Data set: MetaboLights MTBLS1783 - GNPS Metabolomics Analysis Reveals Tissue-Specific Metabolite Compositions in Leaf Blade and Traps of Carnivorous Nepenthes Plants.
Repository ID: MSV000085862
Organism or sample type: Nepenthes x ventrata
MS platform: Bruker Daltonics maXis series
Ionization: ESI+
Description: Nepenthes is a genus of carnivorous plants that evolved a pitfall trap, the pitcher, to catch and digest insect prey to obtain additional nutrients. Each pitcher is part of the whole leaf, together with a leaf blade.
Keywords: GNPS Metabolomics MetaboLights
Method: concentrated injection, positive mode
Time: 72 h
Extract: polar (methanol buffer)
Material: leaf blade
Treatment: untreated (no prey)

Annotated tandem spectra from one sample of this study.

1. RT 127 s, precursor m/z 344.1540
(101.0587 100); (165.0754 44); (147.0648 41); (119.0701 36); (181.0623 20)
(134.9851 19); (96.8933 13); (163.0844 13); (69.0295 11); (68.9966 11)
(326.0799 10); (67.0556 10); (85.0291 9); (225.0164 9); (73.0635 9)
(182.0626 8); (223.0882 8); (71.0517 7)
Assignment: C12H26NO10+; most likely C12H22O10 as [M+NH4]+. No structure assigned. Confidence 0.90.
Candidates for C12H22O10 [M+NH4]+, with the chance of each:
Neohesperidose, CC1OC(OC2C(O)OC(CO)C(O)C2O)C(O)C(O)C1O 0.15
O=C(O)CCC(OC1OC(CO)C(O)C(O)C1O)C(O)CO 0.06
not listed 0.79
Peaks:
68.9966 C3HO2+
85.0291 C4H5O2+
101.0587 C5H9O2+
119.0701 C5H11O3+
147.0648 C6H11O4+
165.0754 C6H13O5+

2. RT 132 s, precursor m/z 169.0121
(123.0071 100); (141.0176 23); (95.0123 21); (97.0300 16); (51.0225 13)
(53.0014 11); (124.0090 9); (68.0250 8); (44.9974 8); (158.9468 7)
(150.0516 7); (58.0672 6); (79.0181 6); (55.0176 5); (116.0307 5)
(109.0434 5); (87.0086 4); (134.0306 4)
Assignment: Composition C7H5O5+; not identified further. Confidence 1.00.
Peaks:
44.9974 CHO2+
51.0225 C4H3+
53.0014 C3HO+
55.0176 C3H3O+
79.0181 C5H3O+ (loss of C2H2O4)
95.0123 C5H3O2+ (loss of C2H2O3)
141.0176 C6H5O4+ (loss of CO)

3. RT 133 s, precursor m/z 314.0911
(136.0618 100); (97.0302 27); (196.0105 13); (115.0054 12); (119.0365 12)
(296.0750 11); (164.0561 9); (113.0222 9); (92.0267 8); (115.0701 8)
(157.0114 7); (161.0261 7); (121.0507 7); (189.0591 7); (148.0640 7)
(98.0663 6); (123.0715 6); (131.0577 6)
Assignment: C11H16N5O4S+; most likely C11H15N5O4S as [M+H]+. No structure assigned. Confidence 0.94.
Candidates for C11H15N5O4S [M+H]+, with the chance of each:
5'-Deoxy-5'-(methylsulfinyl)adenosine, C[S+]([O-])CC1OC(n2cnc3c(N)ncnc32)C(O)C1O 0.21
not listed 0.79
Peaks:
113.0222 C5H5O3+
119.0365 C7H5NO+•
121.0507 C5H5N4+
136.0618 C5H6N5+
161.0261 C6H9O3S+
164.0561 C6H6N5O+

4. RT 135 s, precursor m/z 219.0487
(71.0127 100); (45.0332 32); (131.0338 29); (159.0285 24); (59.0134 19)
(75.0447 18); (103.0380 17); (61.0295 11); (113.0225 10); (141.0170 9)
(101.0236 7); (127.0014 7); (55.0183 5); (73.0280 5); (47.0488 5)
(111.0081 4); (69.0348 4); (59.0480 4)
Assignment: C8H11O7+; most likely C8H10O7 as [M+H]+. No structure assigned. Confidence 0.98.
Candidates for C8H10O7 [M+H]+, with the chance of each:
dimethyl (2S,3S)-3-hydroxy-5-oxooxolane-2,3-dicarboxylate, COC(=O)C1OC(=O)CC1(O)C(=O)OC (in silico) 0.07
COC(=O)C(O)C1OC(=O)C(OC)=C1O (in silico) 0.03
not listed 0.90
Peaks:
45.0332 C2H5O+
47.0488 C2H7O+
55.0183 C3H3O+
59.0134 C2H3O2+
71.0127 C3H3O2+
73.0280 C3H5O2+
75.0447 C3H7O2+
101.0236 C4H5O3+
103.0380 C4H7O3+
113.0225 C5H5O3+
127.0014 C5H3O4+ (loss of C3H8O3)
131.0338 C5H7O4+ (loss of C3H4O3)
141.0170 C6H5O4+ (loss of C2H6O3)
159.0285 C6H7O5+ (loss of C2H4O2)

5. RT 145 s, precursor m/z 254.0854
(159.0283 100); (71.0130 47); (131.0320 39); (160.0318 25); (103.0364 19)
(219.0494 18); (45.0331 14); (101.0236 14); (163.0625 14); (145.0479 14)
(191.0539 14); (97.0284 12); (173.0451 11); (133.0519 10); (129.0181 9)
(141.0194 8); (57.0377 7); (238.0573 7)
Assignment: C8H16NO8+; most likely C8H12O8 as [M+NH4]+. No structure assigned. Confidence 0.94.
Candidates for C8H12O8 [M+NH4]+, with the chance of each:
COC(=O)C(O)C(O)(CC(=O)O)C(=O)OC 0.11
COC(=O)C1OC(O)C(O)OC1C(=O)OC (in silico) 0.04
not listed 0.85
Peaks:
45.0331 C2H5O+
71.0130 C3H3O2+
97.0284 C5H5O2+
101.0236 C4H5O3+
129.0181 C5H5O4+
159.0283 C6H7O5+ (loss of C2H9NO3)
191.0539 C7H11O6+ (loss of CH5NO2)
219.0494 C8H11O7+ (loss of H2O + NH3)

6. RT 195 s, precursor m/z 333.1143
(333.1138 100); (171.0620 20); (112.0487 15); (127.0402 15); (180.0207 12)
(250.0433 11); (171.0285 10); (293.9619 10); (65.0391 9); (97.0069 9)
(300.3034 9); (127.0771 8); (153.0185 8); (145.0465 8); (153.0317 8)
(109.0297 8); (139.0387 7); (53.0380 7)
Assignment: C12H22NaO9+; most likely C12H22O9 as [M+Na]+. No structure assigned. Another ion of the same compound would help confirm this. Confidence 0.92.
Peaks:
53.0380 C4H5+
65.0391 C5H5+
139.0387 C7H7O3+
145.0465 C4H10NaO4+
153.0185 C7H5O4+
171.0285 C7H7O5+
171.0620 C6H12NaO4+
333.1138 C12H22NaO9+ precursor

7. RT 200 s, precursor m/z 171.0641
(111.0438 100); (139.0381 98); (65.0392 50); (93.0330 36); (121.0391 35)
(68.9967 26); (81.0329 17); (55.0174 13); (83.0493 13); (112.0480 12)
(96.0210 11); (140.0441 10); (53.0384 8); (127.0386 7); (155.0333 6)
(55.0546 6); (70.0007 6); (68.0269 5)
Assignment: Composition C8H11O4+; not identified further. Likely class: Phenols. Possibly formed in the source. Confidence 1.00.
Peaks:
53.0384 C4H5+
55.0174 C3H3O+
55.0546 C4H7+
65.0392 C5H5+
68.9967 C3HO2+
81.0329 C5H5O+ (loss of C3H6O3)
83.0493 C5H7O+ (loss of C3H4O3)
93.0330 C6H5O+ (loss of C2H6O3)
96.0210 C5H4O2+•
111.0438 C6H7O2+ (loss of C2H4O2)
127.0386 C6H7O3+ (loss of C2H4O)
139.0381 C7H7O3+ (loss of CH4O)
155.0333 C7H7O4+ (loss of CH4)

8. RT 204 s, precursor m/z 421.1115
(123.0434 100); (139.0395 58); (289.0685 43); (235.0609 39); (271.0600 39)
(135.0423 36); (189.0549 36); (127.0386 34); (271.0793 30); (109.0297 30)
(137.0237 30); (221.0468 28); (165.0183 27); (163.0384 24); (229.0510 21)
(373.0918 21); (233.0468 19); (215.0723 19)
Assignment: Composition C20H21O10+; not identified further. Confidence 0.92.
Peaks:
123.0434 C7H7O2+
127.0386 C6H7O3+
137.0237 C7H5O3+
139.0395 C7H7O3+
163.0384 C9H7O3+
165.0183 C8H5O4+
189.0549 C11H9O3+
271.0600 C15H11O5+
271.0793 C12H15O7+
289.0685 C15H13O6+
373.0918 C19H17O8+ (loss of CH4O2)

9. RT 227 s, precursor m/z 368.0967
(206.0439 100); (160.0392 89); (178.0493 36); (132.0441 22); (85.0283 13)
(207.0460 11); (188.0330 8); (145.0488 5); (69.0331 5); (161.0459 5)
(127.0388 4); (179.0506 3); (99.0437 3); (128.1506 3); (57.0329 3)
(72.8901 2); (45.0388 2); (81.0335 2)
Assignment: C16H18NO9+; most likely C16H17NO9 as [M+H]+. No structure assigned. Confidence 0.96.
Candidates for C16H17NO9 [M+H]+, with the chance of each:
Xanthurenate-8-O-glucoside, O=C(O)c1cc(O)c2cccc(OC3OC(CO)C(O)C(O)C3O)c2n1 0.16
not listed 0.84
Peaks:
69.0331 C4H5O+
85.0283 C4H5O2+
132.0441 C8H6NO+
145.0488 C6H9O4+
160.0392 C9H6NO2+
178.0493 C9H8NO3+
188.0330 C10H6NO3+
206.0439 C10H8NO4+

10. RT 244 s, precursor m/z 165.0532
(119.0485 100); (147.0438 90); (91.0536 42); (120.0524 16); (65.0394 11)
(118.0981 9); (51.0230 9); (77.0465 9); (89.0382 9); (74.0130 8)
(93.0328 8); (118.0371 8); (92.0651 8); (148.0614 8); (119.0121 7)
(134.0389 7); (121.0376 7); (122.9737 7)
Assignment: Composition C9H9O3+; not identified further. Likely class: Cinnamic acids and derivatives. Confidence 1.00.
Peaks:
51.0230 C4H3+
65.0394 C5H5+
89.0382 C7H5+ (loss of C2H4O3)
91.0536 C7H7+ (loss of C2H2O3)
93.0328 C6H5O+ (loss of C3H4O2)
119.0485 C8H7O+ (loss of CH2O2)
147.0438 C9H7O2+ (loss of H2O)

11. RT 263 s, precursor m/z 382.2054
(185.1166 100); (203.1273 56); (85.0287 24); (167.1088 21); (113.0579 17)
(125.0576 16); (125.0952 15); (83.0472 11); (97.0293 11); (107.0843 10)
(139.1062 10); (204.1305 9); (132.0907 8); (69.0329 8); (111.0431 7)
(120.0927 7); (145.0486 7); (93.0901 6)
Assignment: C16H32NO9+; most likely C16H28O9 as [M+NH4]+. No structure assigned. Confidence 0.95.
Peaks:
69.0329 C4H5O+
85.0287 C4H5O2+
107.0843 C8H11+
111.0431 C6H7O2+
125.0952 C8H13O+
145.0486 C6H9O4+
185.1166 C10H17O3+
203.1273 C10H19O4+

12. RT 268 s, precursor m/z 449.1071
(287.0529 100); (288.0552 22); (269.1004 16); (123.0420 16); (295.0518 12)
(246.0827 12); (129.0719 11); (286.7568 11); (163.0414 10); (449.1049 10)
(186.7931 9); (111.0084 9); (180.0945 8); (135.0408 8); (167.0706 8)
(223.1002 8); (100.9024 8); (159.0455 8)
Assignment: Composition C21H21O11+; not identified further. Likely class: Flavonoids. Confidence 0.99.
Peaks:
111.0084 C5H3O3+
167.0706 C9H11O3+
269.1004 C13H17O6+
287.0529 C15H11O6+
449.1049 C21H21O11+ precursor
